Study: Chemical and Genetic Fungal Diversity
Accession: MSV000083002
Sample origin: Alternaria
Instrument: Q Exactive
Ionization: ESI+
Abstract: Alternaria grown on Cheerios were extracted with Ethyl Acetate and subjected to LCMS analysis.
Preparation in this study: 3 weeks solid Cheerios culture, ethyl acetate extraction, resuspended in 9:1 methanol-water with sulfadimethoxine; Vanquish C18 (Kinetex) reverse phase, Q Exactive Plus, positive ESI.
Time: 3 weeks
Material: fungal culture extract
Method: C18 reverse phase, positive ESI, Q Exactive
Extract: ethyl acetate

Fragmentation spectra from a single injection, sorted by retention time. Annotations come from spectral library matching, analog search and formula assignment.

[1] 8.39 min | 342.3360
Faint (0-5%) | 57.070 [C4H9+] 71.085 [C5H11+] 81.070 [C6H9+] 83.085 [C6H11+] 85.101 [C6H13+] 95.085 [C7H11+] 97.101 109.101 [C8H13+] 147.117 325.311
Moderate (5-20%) | 324.325 [C21H42NO+ loss of H2O]
Intense (20-100%) | 58.065 [C3H8N+] 76.076 [C3H10NO+] 342.336 [precursor]
Best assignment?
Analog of Lauric isopropanolamide (CCCCCCCCCCCC(=O)NCC(C)O); mass difference +84.0939, +C6H12. 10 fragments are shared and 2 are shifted. Formula C21H43NO2, [M+H]+. Most simply C6H12 more (longer chain), position undetermined.

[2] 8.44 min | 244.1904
Moderate (5-20%) | 55.054 [C4H7+ loss of C9H19NO3] 67.054 [C5H7+ loss of C8H19NO3] 198.185 [C12H24NO+ loss of CH2O2]
Intense (20-100%) | 69.070 [C5H9+ loss of C8H17NO3] 81.070 [C6H9+ loss of C7H17NO3] 83.085 [C6H11+ loss of C7H15NO3] 95.085 [C7H11+ loss of C6H15NO3] 97.101 [C7H13+ loss of C6H13NO3] 107.085 [C8H11+ loss of C5H15NO3] 121.101 163.148 [C12H19+ loss of CH7NO3] 181.158 [C12H21O+ loss of CH5NO2] 226.180 [C13H24NO2+ loss of H2O] 244.190 [precursor]
Identity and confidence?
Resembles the [M+H]+ spectrum of Brassylic acid (O=C(O)CCCCCCCCCCCC(=O)O, m/z 245.1747); the precursor differs by +HN -O. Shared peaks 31, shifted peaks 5. That gives C13H25NO3 ([M+H]+). Suggests O replaced by NH (such as acid to amide). The scaffold is a hypothesis.

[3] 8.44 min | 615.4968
Moderate (5-20%) | 69.070 [C5H9+] 93.070 [C7H9+] 107.085 [C8H11+] 121.101 123.117 [C9H15+] 135.117 [C10H15+] 261.221 [C18H29O+] 335.258 [C21H35O3+] 337.273 [C21H37O3+]
Intense (20-100%) | 67.054 [C5H7+] 81.070 [C6H9+] 95.085 [C7H11+] 109.101 [C8H13+] 615.499 [precursor]
What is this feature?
Ion formula C39H67O5+; adduct and structure open. Likely class: Glycerolipids. (p = 0.99)

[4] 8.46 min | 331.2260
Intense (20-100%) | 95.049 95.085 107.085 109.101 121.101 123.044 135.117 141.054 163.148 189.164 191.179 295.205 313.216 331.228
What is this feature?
No confident match or formula.

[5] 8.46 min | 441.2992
Moderate (5-20%) | 57.070 [C4H9+] 81.070 [C6H9+] 93.070 [C7H9+] 107.085 [C8H11+] 109.101 [C8H13+] 125.132 [C9H17+] 191.106 [C12H15O2+] 201.163 [C15H21+]
Intense (20-100%) | 69.070 [C5H9+] 83.085 [C6H11+] 95.085 [C7H11+] 109.065 [C7H9O+] 149.132 [C11H17+] 315.231 [C21H31O2+ loss of C7H10O2]
Annotation?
Ion formula probably C28H41O4+. (p = 0.88)

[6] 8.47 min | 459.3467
Moderate (5-20%) | 81.070 [C6H9+] 95.085 [C7H11+] 107.085 [C8H11+] 109.101 [C8H13+] 123.117 [C9H15+] 125.132 [C9H17+] 285.185 [C19H25O2+ loss of C10H22O2] 315.231 [C21H31O2+ loss of C8H16O2] 317.211 [C20H29O3+ loss of C9H18O]
Intense (20-100%) | 57.070 [C4H9+] 69.070 [C5H9+] 83.085 [C6H11+] 309.278 [C20H37O2+ loss of C9H10O2] 310.282
Best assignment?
Ion formula C29H47O4+; adduct and structure open. (p = 1.00)

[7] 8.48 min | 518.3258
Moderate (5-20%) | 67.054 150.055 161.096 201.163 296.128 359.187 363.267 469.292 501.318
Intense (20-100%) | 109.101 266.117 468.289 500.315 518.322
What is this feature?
Unassigned.

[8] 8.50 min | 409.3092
Faint (0-5%) | 81.070 [C6H9+] 95.085 109.101 [C8H13+] 155.085 [C12H11+]
Moderate (5-20%) | 57.070 [C4H9+] 171.116 [C13H15+] 183.117 [C14H15+] 249.163 [C19H21+ loss of C9H20O2] 265.158 [C19H21O+ loss of C9H20O] 267.174 [C19H23O+ loss of C9H18O] 409.309 [precursor]
Intense (20-100%) | 69.070 [C5H9+] 83.085 [C6H11+] 125.132 [C9H17+]
Annotation?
Ion formula C28H41O2+; adduct and structure open. (p = 0.97).
Candidates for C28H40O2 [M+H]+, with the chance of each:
  8% Tricholimbrin C, Cc1c2c(cc3c1CCC1(C)C3C(=O)CC1C(C)C=CC(C)C(C)C)CCC(O)C2
  3% Citreoanthrasteroide A, Cc1c2c(cc3c1C(=O)CC1(C)C3CCC1C(C)C=CC(C)C(C)C)CCC(O)C2
  89% something else

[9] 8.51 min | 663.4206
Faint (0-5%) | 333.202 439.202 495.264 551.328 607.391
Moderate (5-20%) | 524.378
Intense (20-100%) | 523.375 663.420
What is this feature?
Unknown.

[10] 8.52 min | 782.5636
Moderate (5-20%) | 57.070 [C4H9+] 71.085 [C5H11+] 81.070 [C6H9+] 83.085 [C6H11+] 95.085 [C7H11+] 577.517 600.503 723.490 [C39H73NaO8P+ loss of C3H9N] 724.495
Intense (20-100%) | 86.096 [C5H12N+] 146.981 [C2H5NaO4P+] 184.073 599.499 [C37H68NaO4+ loss of C5H14NO4P] 782.565 [precursor]
What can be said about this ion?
[M+Na]+ of PC 34:1, C42H82NO8P. (p = 0.92)

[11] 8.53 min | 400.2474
Moderate (5-20%) | 81.070 [C6H9+] 95.085 [C7H11+] 105.070 [C8H9+] 107.085 [C8H11+] 119.085 [C9H11+] 138.055 [C7H8NO2+] 145.101 [C11H13+] 156.102 [C8H14NO2+] 196.096 [C10H14NO3+] 200.091 [C9H14NO4+] 382.274 400.245 [precursor]
Intense (20-100%) | 120.044 [C7H6NO+] 201.163 [C15H21+ loss of C9H13NO4]
Best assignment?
Ion C24H34NO4+, likely [M+H]+ of C24H33NO4; structure open. (p = 0.80)

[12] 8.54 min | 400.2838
Moderate (5-20%) | 81.070 [C6H9+] 95.085 [C7H11+] 105.070 [C8H9+] 107.085 [C8H11+] 109.101 [C8H13+] 138.055 [C7H8NO2+] 145.101 [C11H13+] 156.102 [C8H14NO2+] 196.096 [C10H14NO3+] 200.091 382.273 [C25H36NO2+ loss of H2O] 400.284 [precursor]
Intense (20-100%) | 120.044 [C7H6NO+] 201.163 [C15H21+ loss of C10H17NO3]
Which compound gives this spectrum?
Ion C25H38NO3+, likely [M+H]+ of C25H37NO3; structure open. (p = 0.92)

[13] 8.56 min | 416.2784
Moderate (5-20%) | 58.065 [C3H8N+] 121.101 125.096 [C8H13O+] 168.102 [C9H14NO2+]
Intense (20-100%) | 69.070 [C5H9+] 119.085 [C9H11+] 156.102 [C8H14NO2+] 157.101 [C12H13+] 200.091 [C9H14NO4+] 253.195 [C19H25+ loss of C6H13NO4] 271.205 [C19H27O+ loss of C6H11NO3] 272.208 309.278 398.268 [C25H36NO3+ loss of H2O]
What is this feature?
Ion formula C25H38NO4+; adduct and structure open. (p = 1.00)

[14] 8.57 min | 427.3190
Moderate (5-20%) | 57.070 [C4H9+] 81.070 [C6H9+] 95.085 [C7H11+] 107.085 [C8H11+] 109.101 [C8H13+] 125.132 [C9H17+] 161.132 [C12H17+] 285.184 [C19H25O2+ loss of C9H18O] 313.252 [C22H33O+ loss of C6H10O2] 381.315 [C27H41O+ loss of CH2O2]
Intense (20-100%) | 69.070 [C5H9+] 83.085 [C6H11+] 409.310 [C28H41O2+ loss of H2O] 427.318 [precursor]
Annotation?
Ion formula C28H43O3+; adduct and structure open. Likely class: Steroids and steroid derivatives. (p = 1.00)

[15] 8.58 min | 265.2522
Moderate (5-20%) | 55.054 [C4H7+] 67.054 [C5H7+ loss of C13H26O] 111.117 [C8H15+ loss of C10H18O] 149.132 [C11H17+ loss of C7H16O]
Intense (20-100%) | 69.070 [C5H9+ loss of C13H24O] 81.070 [C6H9+ loss of C12H24O] 83.085 [C6H11+ loss of C12H22O] 95.085 [C7H11+ loss of C11H22O] 97.101 [C7H13+ loss of C11H20O] 109.101 [C8H13+ loss of C10H20O] 121.101 135.117 [C10H15+ loss of C8H18O] 247.241 [C18H31+ loss of H2O] 265.252 [precursor]
Which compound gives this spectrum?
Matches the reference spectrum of FA 18:1: C18H34O2, ion [M+H-H2O]+.

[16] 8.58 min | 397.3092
Moderate (5-20%) | 81.070 [C6H9+] 83.085 [C6H11+] 95.085 [C7H11+] 109.101 [C8H13+] 147.116 [C11H15+] 159.116 [C12H15+] 161.132 [C12H17+] 200.091 215.179 [C16H23+ loss of C11H18O2] 283.241 [C21H31+ loss of C6H10O2] 379.295
Intense (20-100%) | 69.070 [C5H9+] 253.194 [C19H25+ loss of C8H16O2] 397.308 [precursor]
Best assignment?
Level 4: C27H41O2+.

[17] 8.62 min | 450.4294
Faint (0-5%) | 84.081 [C5H10N+] 312.297
Moderate (5-20%) | 369.355 450.430 [precursor]
Intense (20-100%) | 102.091 [C5H12NO+] 311.294 [C20H39O2+ loss of C9H17N] 368.351 [C23H46NO2+ loss of C6H10]
What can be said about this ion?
Ion formula C29H56NO2+; adduct and structure open. (p = 0.97)

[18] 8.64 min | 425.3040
Moderate (5-20%) | 57.070 [C4H9+] 81.070 [C6H9+] 95.085 [C7H11+] 107.085 [C8H11+] 125.132 [C9H17+] 161.096 [C11H13O+] 189.091 [C12H13O2+] 255.174 [C18H23O+ loss of C10H18O2] 283.169 [C19H23O2+ loss of C9H18O] 397.309 [C27H41O2+ loss of CO] 407.294 [C28H39O2+ loss of H2O]
Intense (20-100%) | 69.070 [C5H9+] 83.085 [C6H11+] 425.303 [precursor]
Annotation?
Ion formula C28H41O3+; adduct and structure open. (p = 0.99)

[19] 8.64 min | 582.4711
Faint (0-5%) | 62.060 184.170 312.297 394.367 [C25H48NO2+ loss of C9H16O4]
Moderate (5-20%) | 81.070 [C6H9+] 84.081 [C5H10N+] 115.039 [C5H7O3+] 182.154 [C11H20NO+] 369.355
Intense (20-100%) | 102.091 [C5H12NO+] 123.117 [C9H15+] 311.294 [C20H39O2+] 368.351 [C23H46NO2+] 582.472 [precursor]
Best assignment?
Ion formula C34H64NO6+; adduct and structure open. (p = 0.93)

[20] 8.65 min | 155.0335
Faint (0-5%) | 58.065 90.001 99.006 112.039 128.042
Moderate (5-20%) | 113.016 114.016 114.091 138.026 155.034 [precursor]
Intense (20-100%) | 109.028 [C6H5O2+ loss of CH2O2] 127.039 [C6H7O3+ loss of CO] 137.023 [C7H5O3+ loss of H2O]
Best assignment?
Ion C7H7O4+, likely [M+H]+ of C7H6O4; structure open. (p = 0.99).
Candidates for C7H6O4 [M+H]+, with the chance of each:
  8% Xylaric acid, O=C(O)Cc1coccc1=O
  5% 2,3-Dihydroxybenzoic acid, O=C(O)c1cccc(O)c1O
  3% 3,7-Dihydroxytropolone, O=c1c(O)cccc(O)c1O
  84% something else

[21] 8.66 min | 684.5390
Intense (20-100%) | 60.045 [C2H6NO+] 67.054 [C5H7+] 69.070 [C5H9+] 81.070 [C6H9+] 83.085 [C6H11+] 95.085 [C7H11+] 109.101 [C8H13+] 229.143 [C12H21O4+] 264.268 [C18H34N+] 282.279 [C18H36NO+] 337.273 [C21H37O3+] 491.373 531.404 666.637
Which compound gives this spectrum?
HexCer 18:1;O2/15:1, C39H73NO8, [M+H]+; hexosylceramide by its class-specific fragments. Double-bond positions are not determined.

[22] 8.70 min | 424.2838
Faint (0-5%) | 81.070 [C6H9+] 148.039 [C8H6NO2+] 226.122 [C15H16NO+ loss of C12H22O2] 378.278 [C26H36NO+ loss of CH2O2] 388.262 [C27H34NO+ loss of 2 H2O]
Moderate (5-20%) | 83.085 [C6H11+] 158.060 [C10H8NO+] 172.075 [C11H10NO+] 264.138 [C18H18NO+ loss of C9H20O2] 282.148 [C18H20NO2+ loss of C9H18O] 407.277
Intense (20-100%) | 69.070 [C5H9+] 406.273 [C27H36NO2+ loss of H2O] 424.284 [precursor]
Which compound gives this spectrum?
Ion C27H38NO3+, likely [M+H]+ of C27H37NO3; structure open. (p = 0.80)

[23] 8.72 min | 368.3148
Moderate (5-20%) | 69.070 [C5H9+] 81.070 [C6H9+] 83.085 [C6H11+] 95.085 [C7H11+] 97.101 [C7H13+] 109.101 [C8H13+] 142.159 [C9H20N+] 263.236 [C18H31O+ loss of C4H11NO2] 280.263 [C18H34NO+ loss of C4H8O2] 326.304 [C20H40NO2+ loss of C2H2O]
Intense (20-100%) | 60.045 [C2H6NO+] 102.091 [C5H12NO+] 311.294 [C20H39O2+ loss of C2H3NO] 368.314 [precursor]
Which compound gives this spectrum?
Ion formula C22H42NO3+; adduct and structure open. (p = 0.98)

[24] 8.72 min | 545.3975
Moderate (5-20%) | 71.085 [C5H11+] 72.044 [C3H6NO+] 78.037 [C2H8NS+] 95.085 [C7H11+] 102.037 [C4H8NS+] 131.064 [C5H11N2S+] 261.126 267.268 [C18H35O+] 416.337
Intense (20-100%) | 132.048 [C5H10NOS+] 149.074 [C5H13N2OS+] 338.305 [C21H40NO2+] 415.334 [C23H47N2O2S+ loss of C6H10O3] 527.387 [C29H55N2O4S+ loss of H2O]
Best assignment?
Ion C29H57N2O5S+, likely [M+H]+ of C29H56N2O5S; structure open. Likely class: Fatty Acyls. (p = 0.96).
Candidates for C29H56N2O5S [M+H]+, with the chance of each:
  21% CCCCCCCCCCCCCCCCCC(=O)SCCNC(=O)CCNC(=O)C(O)C(C)(C)CO (in silico)
  79% something else

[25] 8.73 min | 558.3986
Intense (20-100%) | 67.054 [C5H7+] 69.070 [C5H9+] 81.070 [C6H9+] 83.085 [C6H11+] 93.070 [C7H9+] 95.085 [C7H11+] 107.086 [C8H11+] 109.101 [C8H13+] 121.101 181.049 [C9H9O4+] 253.070 [C12H13O6+] 263.127 [C15H19O4+] 309.133 439.269
What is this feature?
Ion C30H56NO8+, likely [M+NH4]+ of C30H52O8; structure open. Likely class: Carboxylic acids and derivatives. (p = 0.91)

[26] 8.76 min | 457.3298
Intense (20-100%) | 69.070 [C5H9+] 81.070 [C6H9+] 95.085 [C7H11+] 107.085 [C8H11+] 109.101 [C8H13+] 121.101 123.117 [C9H15+] 135.117 [C10H15+] 137.132 [C10H17+] 149.132 [C11H17+] 163.148 [C12H19+] 411.325 [C28H43O2+ loss of CH2O2] 439.321 [C29H43O3+ loss of H2O] 457.331 [precursor]
Annotation?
Ion formula C29H45O4+; adduct and structure open. (p = 1.00)

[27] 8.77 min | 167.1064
Faint (0-5%) | 67.054 [C5H7+ loss of C5H8O2] 123.080 [C8H11O+ loss of C2H4O] 150.054
Moderate (5-20%) | 79.054 [C6H7+ loss of C4H8O2] 81.070 [C6H9+ loss of C4H6O2] 93.070 [C7H9+ loss of C3H6O2] 97.065 [C6H9O+ loss of C4H6O] 107.085 [C8H11+ loss of C2H4O2] 111.044 [C6H7O2+ loss of C4H8] 149.060 149.096 [C10H13O+ loss of H2O]
Intense (20-100%) | 121.101 125.060 [C7H9O2+ loss of C3H6] 167.106 [precursor]
Best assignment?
Ion formula C10H15O2+; adduct and structure open. (p = 1.00)

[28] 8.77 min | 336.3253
Intense (20-100%) | 55.054 [C4H7+] 67.054 [C5H7+] 69.070 [C5H9+] 81.070 [C6H9+] 83.085 [C6H11+] 95.085 [C7H11+] 97.101 [C7H13+] 109.101 [C8H13+] 121.101 123.117 [C9H15+] 135.117 [C10H15+] 301.288 [C22H37+ loss of H2O + NH3] 319.299 [C22H39O+ loss of NH3] 336.325 [precursor]
Annotation?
Ion C22H42NO+, likely [M+H]+ of C22H41NO; structure open. (p = 0.93)

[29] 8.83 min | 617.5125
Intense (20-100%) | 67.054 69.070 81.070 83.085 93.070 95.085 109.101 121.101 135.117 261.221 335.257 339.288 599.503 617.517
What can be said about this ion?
No confident match or formula.

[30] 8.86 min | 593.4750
Moderate (5-20%) | 99.080 [C6H11O+] 113.096 [C7H13O+] 121.101 137.132 [C10H17+] 147.117 [C11H15+] 261.221 [C18H29O+] 280.235 297.242 [C18H33O3+]
Intense (20-100%) | 67.054 [C5H7+] 81.070 [C6H9+] 95.085 [C7H11+] 109.101 [C8H13+] 123.117 [C9H15+] 279.231 [C18H31O2+]
Best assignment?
Ion formula C36H65O6+; adduct and structure open. (p = 0.99)

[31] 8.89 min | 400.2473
Moderate (5-20%) | 81.070 [C6H9+] 95.085 [C7H11+] 156.101 [C8H14NO2+] 159.117 [C12H15+] 178.086 [C10H12NO2+] 382.235
Intense (20-100%) | 105.070 [C8H9+] 107.085 [C8H11+] 145.101 [C11H13+] 196.096 [C10H14NO3+] 200.091 [C9H14NO4+] 201.163 [C15H21+ loss of C9H13NO4] 382.274 400.246 [precursor]
Annotation?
Ion C24H34NO4+, likely [M+H]+ of C24H33NO4; structure open. (p = 0.98).
Candidates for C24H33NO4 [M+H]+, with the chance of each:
  17% CC=CC=CC1C=CC2CC(C)CCC2C1(C)C(=O)C1C(=O)NC(C(C)O)C1=O
  7% CC=CC=CC1C=CC2CC(C)CCC2C1(C)C(=O)C1=C(O)C(CO)N(C)C1=O (in silico)
  76% something else

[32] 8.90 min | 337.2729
Moderate (5-20%) | 55.054 [C4H7+] 57.034 [C3H5O+] 93.070 [C7H9+] 121.101 123.117 [C9H15+] 319.299
Intense (20-100%) | 67.054 [C5H7+] 69.070 [C5H9+] 81.070 [C6H9+] 83.085 [C6H11+] 95.085 [C7H11+] 97.101 [C7H13+] 109.101 [C8H13+] 337.272 [precursor]
What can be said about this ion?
Ion formula C21H37O3+; adduct and structure open. (p = 1.00)

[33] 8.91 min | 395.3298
Moderate (5-20%) | 81.070 [C6H9+] 125.132 [C9H17+] 199.148 [C15H19+ loss of C13H24O] 211.148 [C16H19+ loss of C12H24O] 251.179 [C19H23+ loss of C9H20O] 253.195 [C19H25+ loss of C9H18O] 269.189 [C19H25O+ loss of C9H18] 293.226 [C22H29+ loss of C6H14O] 311.236 [C22H31O+ loss of C6H12] 377.319 [C28H41+ loss of H2O]
Intense (20-100%) | 57.070 [C4H9+] 69.070 [C5H9+] 83.085 [C6H11+] 395.329 [precursor]
What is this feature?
Ion formula C28H43O+; adduct and structure open. (p = 1.00)
